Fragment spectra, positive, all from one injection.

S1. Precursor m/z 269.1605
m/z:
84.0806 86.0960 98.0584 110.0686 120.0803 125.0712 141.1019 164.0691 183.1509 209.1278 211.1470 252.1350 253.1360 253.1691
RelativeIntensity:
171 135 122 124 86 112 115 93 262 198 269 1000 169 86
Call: Level 4: C12H20N4O3 | [M+H]+. Retention 78 s.
Peaks: m/z 252.1350 C12H18N3O3+ (loss of NH3) | m/z 209.1278 C11H17N2O2+ (loss of CH4N2O) | m/z 141.1019 C7H13N2O+ (loss of C5H8N2O2) | m/z 125.0712 C6H9N2O+ (loss of C6H12N2O2) | m/z 120.0803 C8H10N+ (loss of C4H11N3O3) | m/z 86.0960 C5H12N+ (loss of C7H9N3O3) | m/z 84.0806 C5H10N+ (loss of C7H11N3O3)

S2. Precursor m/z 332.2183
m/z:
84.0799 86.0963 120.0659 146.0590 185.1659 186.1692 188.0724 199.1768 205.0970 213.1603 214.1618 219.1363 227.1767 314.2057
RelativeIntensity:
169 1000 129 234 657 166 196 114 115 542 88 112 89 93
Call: Ion C15H30N3O5+, likely [M+H]+ of C15H29N3O5; structure open. Retention 79 s.
Peaks: m/z 227.1767 C12H23N2O2+ (loss of C3H7NO3) | m/z 219.1363 C12H17N3O+• | m/z 213.1603 C11H21N2O2+ (loss of C4H9NO3) | m/z 185.1659 C10H21N2O+ (loss of C5H9NO4) | m/z 120.0659 C4H10NO3+ | m/z 86.0963 C5H12N+ | m/z 84.0799 C5H10N+

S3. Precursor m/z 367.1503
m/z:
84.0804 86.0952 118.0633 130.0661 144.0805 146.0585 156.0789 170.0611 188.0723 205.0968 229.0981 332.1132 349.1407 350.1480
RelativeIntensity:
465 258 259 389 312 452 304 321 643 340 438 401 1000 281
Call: Ion C17H23N2O7+, likely [M+H]+ of C17H22N2O7; structure open. Retention 79 s.
Peaks: m/z 350.1480 C17H22N2O6+• | m/z 349.1407 C17H21N2O6+ (loss of H2O) | m/z 332.1132 C17H18NO6+ (loss of H2O + NH3) | m/z 229.0981 C13H13N2O2+ (loss of C4H10O5) | m/z 205.0968 C11H13N2O2+ (loss of C6H10O5) | m/z 170.0611 C11H8NO+ (loss of C6H15NO6) | m/z 144.0805 C10H10N+ | m/z 130.0661 C9H8N+ | m/z 84.0804 C5H10N+
Candidates for C17H22N2O7 [M+H]+, with the chance of each: 1-beta-D-Glucopyranosyl-L-tryptophan, NC(Cc1cn(C2OC(CO)C(O)C(O)C2O)c2ccccc12)C(=O)O: 45% | Tryptophan 2-C-mannoside, NC(Cc1c(C2OC(CO)C(O)C(O)C2O)[nH]c2ccccc12)C(=O)O: 8% | NC(Cc1c[nH]c2ccccc12)C(=O)OC1C(O)OC(CO)C(O)C1O: 5% | NC(Cc1c[nH]c2ccccc12)C(=O)OC1C(O)C(O)OC(CO)C1O: 4% | O=C(O)C(Cc1c[nH]c2ccccc12)NC1OC(CO)C(O)C(O)C1O: 4% | none of these: 34%

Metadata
Species: Eggerthella lenta
Instrument: maXis
Preparation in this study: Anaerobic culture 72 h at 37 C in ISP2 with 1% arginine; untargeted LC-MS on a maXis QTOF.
Setting: anaerobic, 37 C
Strain: DSM15644
Time: 72 h
Medium: ISP2 with 1% arginine
Method: maXis
Data set: UCSF E lenta cultures of 30 isolates
